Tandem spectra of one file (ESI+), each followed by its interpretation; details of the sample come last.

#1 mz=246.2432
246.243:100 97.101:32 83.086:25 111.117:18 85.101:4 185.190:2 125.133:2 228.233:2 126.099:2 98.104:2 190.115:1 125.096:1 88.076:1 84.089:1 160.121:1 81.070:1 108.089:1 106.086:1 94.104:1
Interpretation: The ion is C14H32NO2+. (p = 1.00). Eluted at 4.1 min.
Peaks:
246.243 precursor
228.233 C14H30NO+
185.190 C12H25O+
125.133 C9H17+
111.117 C8H15+
97.101 C7H13+
85.101 C6H13+
83.086 C6H11+

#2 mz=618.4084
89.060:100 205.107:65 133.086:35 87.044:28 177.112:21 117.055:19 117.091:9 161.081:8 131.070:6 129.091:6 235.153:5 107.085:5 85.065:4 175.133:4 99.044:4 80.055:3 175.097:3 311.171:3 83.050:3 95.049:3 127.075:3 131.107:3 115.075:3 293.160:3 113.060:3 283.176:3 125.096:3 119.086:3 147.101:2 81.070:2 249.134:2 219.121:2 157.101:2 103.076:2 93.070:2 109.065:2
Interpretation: Ion C28H60NO13+, likely [M+NH4]+ of C28H56O13; structure open. Class: Carboxylic acids and derivatives. (p = 0.99). Eluted at 4.2 min.
Peaks:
205.107 C9H17O5+
177.112 C8H17O4+
161.081 C7H13O4+
133.086 C6H13O3+
131.070 C6H11O3+
129.091 C7H13O2+
117.091 C6H13O2+
117.055 C5H9O3+
107.085 C8H11+
89.060 C4H9O2+
87.044 C4H7O2+
Possible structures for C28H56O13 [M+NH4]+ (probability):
COCCOCCOCCOCCOCCOCCOCCOCCOCCOCCOCCC(=O)OC(C)(C)C (0.07)
CCOC(=O)CCOCCOCCOCCOCCOCCOCCOCCOCCOCCOCCOC(C)C (0.03)
not listed (0.90)

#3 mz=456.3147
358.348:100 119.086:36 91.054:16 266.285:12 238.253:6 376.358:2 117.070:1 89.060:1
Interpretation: Ion C25H46NO4S+; neutral C25H45NO4S, RDBE 4; structure open. Eluted at 4.8 min.
Peaks:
358.348 C25H44N+
266.285 C18H36N+
238.253 C16H32N+
119.086 C9H11+
91.054 C7H7+

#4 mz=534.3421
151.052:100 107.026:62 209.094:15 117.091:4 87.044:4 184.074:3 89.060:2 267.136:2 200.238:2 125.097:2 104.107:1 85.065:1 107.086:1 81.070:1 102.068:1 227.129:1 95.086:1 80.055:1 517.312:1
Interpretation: Unknown. Eluted at 4.9 min.

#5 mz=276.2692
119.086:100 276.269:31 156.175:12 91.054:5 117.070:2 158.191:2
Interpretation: The ion is C19H34N+. (p = 1.00). Eluted at 4.9 min.
Peaks:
276.269 precursor
156.175 C10H22N+
119.086 C9H11+
91.054 C7H7+

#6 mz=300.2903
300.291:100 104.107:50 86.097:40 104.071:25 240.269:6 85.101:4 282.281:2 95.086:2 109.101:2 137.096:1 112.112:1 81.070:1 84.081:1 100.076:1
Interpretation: Ion C18H38NO2+, likely [M+H]+ of C18H37NO2; structure open. (p = 0.74). Eluted at 5.5 min.
Peaks:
300.291 precursor
240.269 C16H34N+
104.107 C5H14NO+
104.071 C4H10NO2+
95.086 C7H11+
86.097 C5H12N+
85.101 C6H13+

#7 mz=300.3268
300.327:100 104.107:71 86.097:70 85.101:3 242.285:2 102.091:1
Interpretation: Ion C19H42NO+, likely [M]+ of C19H42NO; structure open. Class: Organonitrogen compounds. (p = 0.91). Eluted at 5.5 min.
Peaks:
300.327 precursor
104.107 C5H14NO+
86.097 C5H12N+
Possible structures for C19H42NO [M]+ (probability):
2-hydroxypropyl-dimethyl-tetradecylazanium, CCCCCCCCCCCCCC[N+](C)(C)CC(C)O (0.48)
3-hydroxypropyl-dimethyl-tetradecylazanium, CCCCCCCCCCCCCC[N+](C)(C)CCCO (0.05)
not listed (0.47)

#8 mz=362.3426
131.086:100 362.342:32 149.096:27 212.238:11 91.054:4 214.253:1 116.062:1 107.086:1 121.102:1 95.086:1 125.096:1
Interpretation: The ion is C24H44NO+. (p = 0.98). Eluted at 5.6 min.
Peaks:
362.342 precursor
212.238 C14H30N+
149.096 C10H13O+
131.086 C10H11+

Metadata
Organism listed for the study: Homo sapiens
MS platform: Q Exactive
Material: surface swab
Extract: ethanol
Setting: house
Data set: Homechem LCMS data
